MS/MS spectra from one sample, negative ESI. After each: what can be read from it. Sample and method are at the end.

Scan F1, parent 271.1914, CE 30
59.0138 66 C2H3O2-; 68.9145 15; 87.0087 18 C3H3O3- loss of C12H24O; 97.0660 22 C6H9O- loss of C9H18O3; 271.1921 100 C15H27O4- (precursor)
Annotation: Composition C15H27O4-; not identified further. (p = 0.90). Retention time: 49 s.

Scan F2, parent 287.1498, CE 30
59.0138 100 C2H3O2-; 76.8796 9; 99.0453 8 C5H7O2- loss of C9H16O4; 127.1384 8; 162.0661 8
Annotation: Composition C14H23O6-; not identified further. (p = 0.95). Retention time: 49 s.

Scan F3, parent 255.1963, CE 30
57.0345 10 C3H5O- loss of C12H22O2; 59.0138 13 C2H3O2- loss of C13H24O; 111.9265 8; 198.1506 11; 255.1974 100 C15H27O3- (precursor)
Annotation: Composition C15H27O3-; not identified further. (p = 0.99). Retention time: 49 s.

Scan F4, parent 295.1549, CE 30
59.0138 100 C2H3O2-; 120.0215 42 C7H4O2-•; 163.1121 41 C11H15O- loss of C5H8O4; 175.0443 40
Annotation: Composition C16H23O5-; not identified further. (p = 0.95). Retention time: 50 s.

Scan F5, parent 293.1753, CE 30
59.0139 48 C2H3O2-; 132.0250 18; 169.0670 20; 193.1597 30 C13H21O- loss of C4H4O3; 221.1548 22 C14H21O2- loss of C3H4O2; 236.1066 30; 293.1794 100
Annotation: Composition C17H25O4-; not identified further. (p = 0.95). Retention time: 51 s.

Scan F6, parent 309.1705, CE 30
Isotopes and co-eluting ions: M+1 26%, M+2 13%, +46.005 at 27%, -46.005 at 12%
59.0138 47 C2H3O2-; 99.0087 100 C4H3O3-; 167.1083 21 C10H15O2- loss of C7H10O3; 209.1546 81 C13H21O2- loss of C4H4O3; 265.1808 38 C16H25O3- loss of CO2
Annotation: Best ion formula, uncertain: C17H25O5-. (p = 0.54). Retention time: 52 s.

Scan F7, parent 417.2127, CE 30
57.0346 17 C3H5O-; 59.0138 100 C2H3O2-; 87.0085 15 C3H3O3-; 90.0112 15; 267.8828 16; 331.8327 15
Annotation: Composition C20H33O9-; not identified further. (p = 0.97). Retention time: 53 s.

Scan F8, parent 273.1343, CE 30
57.9234 16; 59.0138 100 C2H3O2-; 87.0088 33 C3H3O3- loss of C10H18O3; 129.0566 16 C6H9O3- loss of C7H12O3; 213.0772 66 C10H13O5- loss of C3H8O; 273.1357 49 C13H21O6- (precursor)
Annotation: Composition C13H21O6-; not identified further. (p = 0.90). Retention time: 54 s.

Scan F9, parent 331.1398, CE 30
57.0346 6 C3H5O-; 59.0138 100 C2H3O2-; 65.9938 6; 87.0086 17 C3H3O3-; 95.1336 6; 113.0598 6 C6H9O2-
Annotation: Composition C15H23O8-; not identified further. (p = 0.99). Retention time: 54 s.

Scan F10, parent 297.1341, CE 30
59.0140 100 C2H3O2-; 121.0294 37 C7H5O2- loss of C8H16O4; 180.1022 34; 209.0102 29
Annotation: Composition C15H21O6-; not identified further. (p = 0.91). Retention time: 54 s.

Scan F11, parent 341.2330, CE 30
53.9878 21; 59.0139 87 C2H3O2-; 87.0089 32 C3H3O3-; 160.7977 23; 341.2326 100 C19H33O5- (precursor)
Annotation: Composition C19H33O5-; not identified further. (p = 0.96). Retention time: 54 s.

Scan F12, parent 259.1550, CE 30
53.9072 21; 57.0349 22 C3H5O-; 59.0140 72 C2H3O2-; 87.0085 100 C3H3O3- loss of C10H20O2; 106.9685 16; 111.0819 22 C7H11O- loss of C6H12O4; 177.8792 19; 259.1532 37 C13H23O5- (precursor)
Annotation: Composition C13H23O5-; not identified further. (p = 1.00). Retention time: 54 s.

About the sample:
Mass spectrometer: Thermo Orbitrap ID-X Tribrid
Study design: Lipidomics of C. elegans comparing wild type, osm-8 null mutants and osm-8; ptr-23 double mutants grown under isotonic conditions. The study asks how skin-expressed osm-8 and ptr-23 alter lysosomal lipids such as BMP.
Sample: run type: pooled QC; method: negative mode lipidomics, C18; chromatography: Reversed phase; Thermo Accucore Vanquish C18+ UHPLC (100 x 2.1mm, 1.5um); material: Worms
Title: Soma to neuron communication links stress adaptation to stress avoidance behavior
